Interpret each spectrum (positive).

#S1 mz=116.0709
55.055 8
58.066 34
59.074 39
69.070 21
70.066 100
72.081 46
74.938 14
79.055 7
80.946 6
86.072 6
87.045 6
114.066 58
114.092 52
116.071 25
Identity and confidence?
The ion is C5H10NO2+. May be an in-source fragment. (p = 0.99). Elutes at 1.1 min.
Peaks: 55.055 C4H7+ (CH3NO2 lost); 58.066 C3H8N+ (C2H2O2 lost); 70.066 C4H8N+ (CH2O2 lost); 72.081 C4H10N+ (CO2 lost); 87.045 C4H7O2+ (CH3N lost); 116.071 C5H10NO2+ precursor

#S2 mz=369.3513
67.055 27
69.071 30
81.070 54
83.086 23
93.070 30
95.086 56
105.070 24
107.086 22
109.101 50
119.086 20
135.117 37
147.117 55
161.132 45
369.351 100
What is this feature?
The ion is C27H45+. Class: Steroids and steroid derivatives. (p = 1.00). Elutes at 1.1 min.
Peaks: 67.055 C5H7+; 69.071 C5H9+; 81.070 C6H9+; 83.086 C6H11+; 93.070 C7H9+; 95.086 C7H11+; 105.070 C8H9+; 107.086 C8H11+; 109.101 C8H13+; 119.086 C9H11+; 135.117 C10H15+; 147.117 C11H15+; 161.132 C12H17+; 369.351 C27H45+ precursor

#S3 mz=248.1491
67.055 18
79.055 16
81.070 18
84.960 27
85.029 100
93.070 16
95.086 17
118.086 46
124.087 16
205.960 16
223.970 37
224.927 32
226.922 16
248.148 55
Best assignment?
acylcarnitine; CAR 4:0;O; C11H21NO5; [M+H]+. The places of the oxygens and of any double bond are not determined. Elutes at 1.2 min.
Peaks: 67.055 C5H7+ (C6H15NO5 lost); 79.055 C6H7+ (C5H15NO5 lost); 81.070 C6H9+ (C5H13NO5 lost); 85.029 C4H5O2+ (C7H17NO3 lost); 93.070 C7H9+ (C4H13NO5 lost); 95.086 C7H11+ (C4H11NO5 lost); 118.086 C5H12NO2+ (C6H10O3 lost); 248.148 C11H22NO5+ precursor

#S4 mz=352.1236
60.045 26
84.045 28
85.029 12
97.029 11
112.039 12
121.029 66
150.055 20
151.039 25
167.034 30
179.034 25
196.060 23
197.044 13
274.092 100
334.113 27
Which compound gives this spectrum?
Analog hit: Aceneuramic acid | CC(=O)NC(C(O)CC(=O)C(=O)O)C(O)C(O)C(O)CO | [M+H]+ | delta +42.0106 | +C2H2O. Likely C13H21NO10, observed as [M+H]+. The link is tentative. Elutes at 1.2 min.
Peaks: 60.045 C2H6NO+; 84.045 C4H6NO+; 85.029 C4H5O2+; 97.029 C5H5O2+; 112.039 C5H6NO2+; 121.029 C7H5O2+; 150.055 C8H8NO2+; 151.039 C8H7O3+; 167.034 C8H7O4+ (C5H15NO6 lost); 179.034 C9H7O4+ (C4H15NO6 lost); 274.092 C11H16NO7+ (C2H6O3 lost); 334.113 C13H20NO9+ (H2O lost)

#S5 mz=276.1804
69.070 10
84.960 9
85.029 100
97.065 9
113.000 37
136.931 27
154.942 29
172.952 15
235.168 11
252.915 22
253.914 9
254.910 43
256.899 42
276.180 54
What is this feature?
Level 3: CAR 6:0;O | C13H25NO5 | [M+H]+. Elutes at 1.3 min.
Peaks: 69.070 C5H9+; 85.029 C4H5O2+ (C9H21NO3 lost); 97.065 C6H9O+ (C7H17NO4 lost); 276.180 C13H26NO5+ precursor

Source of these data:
Mass spectrometer: Q Exactive
Study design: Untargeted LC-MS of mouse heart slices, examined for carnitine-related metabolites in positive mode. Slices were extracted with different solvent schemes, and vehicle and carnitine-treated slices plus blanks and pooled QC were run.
Run type: pooled QC
Method: C8 column, positive mode, Q Exactive
Project: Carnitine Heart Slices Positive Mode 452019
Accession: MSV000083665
